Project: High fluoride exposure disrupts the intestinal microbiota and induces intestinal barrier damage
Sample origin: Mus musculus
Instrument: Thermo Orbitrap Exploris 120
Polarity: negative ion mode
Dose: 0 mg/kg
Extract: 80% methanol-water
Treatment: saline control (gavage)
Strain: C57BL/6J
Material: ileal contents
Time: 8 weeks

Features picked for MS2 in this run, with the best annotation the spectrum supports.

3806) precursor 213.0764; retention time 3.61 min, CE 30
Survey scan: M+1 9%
169.0867 [25.05%] = C9H13O3- (CO2 lost)
134.0069 [6.27%]
133.0489 [3.76%]
107.0865 [4.06%] = C8H11-
80.9651 [24.13%]
79.9573 [10.82%]
74.0247 [3.89%]
59.0137 [100.00%] = C2H3O2-
Ion C10H13O5-, likely [M-H]- of C10H14O5; structure open.

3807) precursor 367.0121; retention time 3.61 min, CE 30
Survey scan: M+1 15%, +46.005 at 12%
367.0122 [55.32%] = precursor
287.1378 [7.79%]
287.0555 [100.00%] = C15H11O6- (SO3 lost)
285.1240 [3.04%]
269.0450 [18.91%] = C15H9O5- (H2O4S lost)
259.0601 [18.42%] = C14H11O5-
165.0192 [7.23%] = C8H5O4-
163.0033 [9.25%]
Ion C15H11O9S-, likely [M-H]- of C15H12O9S; structure open.

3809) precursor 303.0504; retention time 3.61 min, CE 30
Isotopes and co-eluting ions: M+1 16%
285.0749 [8.44%]
285.0399 [100.00%] = C15H9O6- (H2O lost)
257.0438 [6.65%]
244.0741 [6.19%]
241.0508 [16.24%] = C14H9O4- (CH2O3 lost)
235.0966 [6.38%]
213.0556 [5.78%] = C13H9O3- (C2H2O4 lost)
213.0193 [4.57%]
193.0143 [6.77%] = C9H5O5-
176.0110 [6.15%]
175.0035 [59.33%]
167.0349 [7.69%] = C8H7O4-
165.0191 [18.82%] = C8H5O4-
163.0034 [39.60%]
139.0403 [8.98%] = C7H7O3-
137.0242 [23.82%] = C7H5O3-
135.0086 [6.67%]
109.0298 [9.90%] = C6H5O2-
97.0295 [6.04%]
96.9597 [11.98%]
80.9650 [11.80%]
79.9571 [16.15%]
Level 3: C15H12O7 | [M-H]- | Dihydrorobinetin or isomer | O=C1c2ccc(O)cc2OC(c2cc(O)c(O)c(O)c2)C1O

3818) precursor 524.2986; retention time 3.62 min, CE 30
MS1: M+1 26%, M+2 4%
444.2066 [3.52%]
437.2663 [42.33%] = C21H42O7P- (C3H5NO2 lost)
171.0062 [3.45%] = C3H8O6P-
152.9955 [100.00%] = C3H6O5P-
78.9589 [10.11%] = O3P-
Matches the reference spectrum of LPS 18:0: C24H48NO9P, ion [M-H]-.

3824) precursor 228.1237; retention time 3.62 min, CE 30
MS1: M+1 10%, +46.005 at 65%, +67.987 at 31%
228.1237 [100.00%] = precursor
184.1340 [3.07%] = C10H18NO2- (CO2 lost)
154.1234 [22.90%] = C9H16NO- (C2H2O3 lost)
148.0258 [53.71%]
86.0611 [8.87%] = C4H8NO-
80.9651 [10.88%]
79.9573 [8.44%]
74.0246 [71.19%] = C2H4NO2-
57.0345 [2.46%]
Ion C11H18NO4-, likely [M-H]- of C11H19NO4; structure open.
Possible structures for C11H19NO4 [M-H]- (probability): CCC(=O)CCCCCC(=O)NCC(=O)O (in silico), p=0.12 | none of these, p=0.88

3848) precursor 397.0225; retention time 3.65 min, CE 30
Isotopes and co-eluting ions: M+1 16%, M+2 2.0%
397.0221 [37.35%] = precursor
317.1336 [6.09%]
317.0659 [100.00%] = C16H13O7- (SO3 lost)
316.1253 [3.82%]
315.1239 [6.89%]
299.0560 [11.71%] = C16H11O6- (H2O4S lost)
289.0713 [23.54%] = C15H13O6-
261.0070 [19.85%] = C9H9O7S-
163.0033 [17.03%]
114.0557 [3.08%]
80.9652 [3.04%]
79.9572 [3.92%]
Ion C16H13O10S-, likely [M-H]- of C16H14O10S; structure open.
Possible structures for C16H14O10S [M-H]- (probability): COc1cc(C2Oc3cc(O)ccc3C(=O)C2O)cc(O)c1OS(=O)(=O)O (in silico), p=0.04 | COc1cc(C2Oc3cc(O)ccc3C(=O)C2O)cc(OS(=O)(=O)O)c1O (in silico), p=0.03 | COc1c(O)cc(C2Oc3cc(O)ccc3C(=O)C2O)cc1OS(=O)(=O)O (in silico), p=0.03 | none of these, p=0.90

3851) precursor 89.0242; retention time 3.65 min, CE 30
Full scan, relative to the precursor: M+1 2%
89.0242 [100.00%] = precursor
71.0137 [1.12%] = C3H3O2- (H2O lost)
59.0138 [2.80%] = C2H3O2- (CH2O lost)
43.0189 [13.61%] = C2H3O- (CH2O2 lost)
41.0033 [1.70%] = C2HO- (CH4O2 lost)
Composition C3H5O3-; not identified further. May be an in-source fragment.

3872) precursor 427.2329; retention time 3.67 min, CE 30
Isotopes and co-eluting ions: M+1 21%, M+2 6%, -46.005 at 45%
381.2276 [100.00%] = C21H33O6- (CH2O2 lost)
363.2166 [79.20%] = C21H31O5- (CH2O2 + H2O lost)
347.1477 [25.24%]
345.2065 [23.68%] = C21H29O4- (CH6O4 lost)
345.1564 [11.80%]
203.1089 [9.45%]
179.0015 [7.67%]
159.1179 [36.28%] = C12H15-
124.0081 [8.97%]
96.9598 [7.46%]
89.0244 [7.73%] = C3H5O3-
80.9652 [26.88%]
Composition C22H35O8-; not identified further.

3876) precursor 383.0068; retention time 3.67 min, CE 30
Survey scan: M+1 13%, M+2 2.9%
383.0062 [40.26%] = precursor
303.0497 [10.15%] = C15H11O7- (SO3 lost)
285.0396 [100.00%] = C15H9O6- (H2O4S lost)
275.0556 [5.49%] = C14H11O6-
257.1294 [7.27%]
256.1167 [3.13%]
255.1134 [5.19%]
246.9912 [17.54%] = C8H7O7S-
193.0141 [4.00%]
175.0034 [5.78%]
163.0034 [11.00%]
79.9572 [3.35%]
Composition C15H11O10S-; not identified further.

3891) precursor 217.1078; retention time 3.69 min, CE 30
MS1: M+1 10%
217.1077 [49.07%] = precursor
199.0971 [12.70%] = C10H15O4- (H2O lost)
157.0867 [100.00%] = C8H13O3- (C2H4O2 lost)
155.1075 [33.40%] = C9H15O2- (CH2O3 lost)
143.0706 [4.90%] = C7H11O3- (C3H6O2 lost)
80.9651 [4.68%]
79.9571 [8.62%]
59.0137 [19.14%] = C2H3O2-
Composition C10H17O5-; not identified further.

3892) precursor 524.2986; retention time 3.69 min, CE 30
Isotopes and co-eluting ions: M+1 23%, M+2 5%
437.2664 [47.58%] = C21H42O7P- (C3H5NO2 lost)
171.0061 [4.17%] = C3H8O6P-
152.9955 [100.00%] = C3H6O5P-
78.9590 [12.09%] = O3P-
LPS 18:0, C24H48NO9P, [M-H]- (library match).

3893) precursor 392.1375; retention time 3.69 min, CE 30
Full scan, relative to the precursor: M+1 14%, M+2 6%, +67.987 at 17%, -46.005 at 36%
348.1474 [100.00%] = C15H26NO6S- (CO2 lost)
124.0071 [98.34%] = C2H6NO3S-
79.9577 [4.49%]
Best ion formula, uncertain: C16H26NO8S-.

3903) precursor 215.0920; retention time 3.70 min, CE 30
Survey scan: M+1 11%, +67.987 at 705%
215.0915 [30.40%] = precursor
171.1024 [100.00%] = C9H15O3- (CO2 lost)
153.0925 [6.90%] = C9H13O2- (CH2O3 lost)
125.0969 [34.96%] = C8H13O- (C2H2O4 lost)
116.0355 [4.56%]
80.9650 [18.04%]
79.9574 [5.72%]
75.0281 [8.01%]
74.0247 [38.28%]
59.0138 [4.28%] = C2H3O2-
Ion C10H15O5-, likely [M-H]- of C10H16O5; structure open.

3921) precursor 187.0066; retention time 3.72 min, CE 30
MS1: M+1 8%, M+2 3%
187.0064 [100.00%] = precursor
107.0499 [41.94%] = C7H7O- (SO3 lost)
80.9650 [4.69%] = HO3S-
79.9572 [14.71%]
Composition C7H7O4S-; not identified further.

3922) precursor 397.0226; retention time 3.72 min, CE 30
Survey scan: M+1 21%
397.0221 [34.55%] = precursor
351.2156 [4.10%]
317.1409 [3.34%]
317.0659 [100.00%] = C16H13O7- (SO3 lost)
299.0558 [12.59%] = C16H11O6- (H2O4S lost)
289.0710 [37.35%] = C15H13O6-
261.0073 [21.00%] = C9H9O7S-
179.0347 [3.55%]
165.0190 [7.06%] = C8H5O4-
163.0032 [23.77%]
80.9653 [4.62%] = HO3S-
Ion C16H13O10S-, likely [M-H]- of C16H14O10S; structure open.
Possible structures for C16H14O10S [M-H]- (probability): COc1cc(C2Oc3cc(O)ccc3C(=O)C2O)cc(O)c1OS(=O)(=O)O (in silico), p=0.04 | COc1cc(C2Oc3cc(O)ccc3C(=O)C2O)cc(OS(=O)(=O)O)c1O (in silico), p=0.03 | COc1c(O)cc(C2Oc3cc(O)ccc3C(=O)C2O)cc1OS(=O)(=O)O (in silico), p=0.03 | none of these, p=0.90

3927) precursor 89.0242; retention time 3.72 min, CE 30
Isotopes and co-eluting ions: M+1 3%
89.0242 [100.00%] = precursor
87.0089 [0.55%]
71.0136 [1.28%] = C3H3O2- (H2O lost)
60.9927 [0.51%]
59.0137 [3.29%] = C2H3O2- (CH2O lost)
43.0189 [15.54%] = C2H3O- (CH2O2 lost)
41.0033 [1.75%] = C2HO- (CH4O2 lost)
Composition C3H5O3-; not identified further. May be an in-source fragment.

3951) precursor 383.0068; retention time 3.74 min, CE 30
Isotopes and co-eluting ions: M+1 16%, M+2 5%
383.0068 [42.04%] = precursor
303.0498 [10.22%] = C15H11O7- (SO3 lost)
301.0353 [4.05%] = C15H9O7- (H2O3S lost)
285.0397 [100.00%] = C15H9O6- (H2O4S lost)
275.0554 [6.13%] = C14H11O6-
246.9913 [17.27%] = C8H7O7S-
193.0140 [4.15%] = C9H5O5-
175.0035 [6.00%]
163.0034 [11.21%]
Composition C15H11O10S-; not identified further.

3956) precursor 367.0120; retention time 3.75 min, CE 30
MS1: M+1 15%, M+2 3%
367.0117 [47.36%] = precursor
287.1267 [5.89%]
287.0554 [100.00%] = C15H11O6- (SO3 lost)
269.0450 [32.18%] = C15H9O5- (H2O4S lost)
259.0606 [28.37%] = C14H11O5-
230.9964 [35.96%] = C8H7O6S-
177.0189 [5.11%] = C9H5O4-
165.0187 [3.18%]
163.0034 [16.80%]
Ion C15H11O9S-, likely [M-H]- of C15H12O9S; structure open.

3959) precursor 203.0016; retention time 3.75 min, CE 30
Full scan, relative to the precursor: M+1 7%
203.0015 [100.00%] = precursor
123.0449 [86.91%] = C7H7O2- (SO3 lost)
80.9651 [6.50%] = HO3S-
79.9572 [21.20%]
Ion C7H7O5S-, likely [M-H]- of C7H8O5S; structure open. Class: Organic sulfuric acids and derivatives.

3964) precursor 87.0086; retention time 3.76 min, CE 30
87.0086 [100.00%] = precursor
82.9636 [1.05%]
53.9333 [1.35%]
43.0189 [6.13%] = C2H3O- (CO2 lost)
41.0033 [1.26%] = C2HO- (CH2O2 lost)
Composition C3H3O3-; not identified further.

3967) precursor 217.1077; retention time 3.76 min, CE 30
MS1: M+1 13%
217.1075 [100.00%] = precursor
199.0970 [1.63%] = C10H15O4- (H2O lost)
171.1023 [15.12%] = C9H15O3- (CH2O2 lost)
157.0865 [1.84%] = C8H13O3- (C2H4O2 lost)
155.1074 [21.61%] = C9H15O2- (CH2O3 lost)
137.0967 [1.15%] = C9H13O- (CH4O4 lost)
125.0969 [0.85%]
79.9570 [1.13%]
Composition C10H17O5-; not identified further.

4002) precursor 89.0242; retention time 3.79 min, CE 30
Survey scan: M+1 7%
89.0242 [100.00%] = precursor
71.0136 [0.72%] = C3H3O2- (H2O lost)
59.0139 [2.29%] = C2H3O2- (CH2O lost)
43.0189 [14.94%] = C2H3O- (CH2O2 lost)
41.0033 [1.17%] = C2HO- (CH4O2 lost)
Composition C3H5O3-; not identified further.

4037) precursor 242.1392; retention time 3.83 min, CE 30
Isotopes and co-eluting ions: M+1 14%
242.1393 [42.50%] = precursor
74.0246 [100.00%] = C2H4NO2-
72.0454 [4.81%] = C3H6NO-
Ion C12H20NO4-, likely [M-H]- of C12H21NO4; structure open.

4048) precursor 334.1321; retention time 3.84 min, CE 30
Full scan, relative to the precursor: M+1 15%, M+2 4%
334.1325 [83.20%] = precursor
317.1268 [4.04%]
255.0673 [4.04%]
253.1439 [36.33%] = C14H21O4- (H3NO2S lost)
209.1544 [34.55%] = C13H21O2-
191.1450 [7.20%]
125.0110 [14.17%]
124.0071 [87.26%] = C2H6NO3S-
106.9809 [3.12%]
96.9609 [3.28%]
80.9651 [100.00%] = HO3S-
79.9576 [8.73%]
Ion C14H24NO6S-, likely [M-H]- of C14H25NO6S; structure open.

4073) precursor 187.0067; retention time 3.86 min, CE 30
187.0067 [100.00%] = precursor
141.8678 [12.08%]
125.0973 [5.50%]
107.0500 [42.46%] = C7H7O- (SO3 lost)
80.9650 [5.33%] = HO3S-
79.9573 [16.09%]
Composition C7H7O4S-; not identified further.
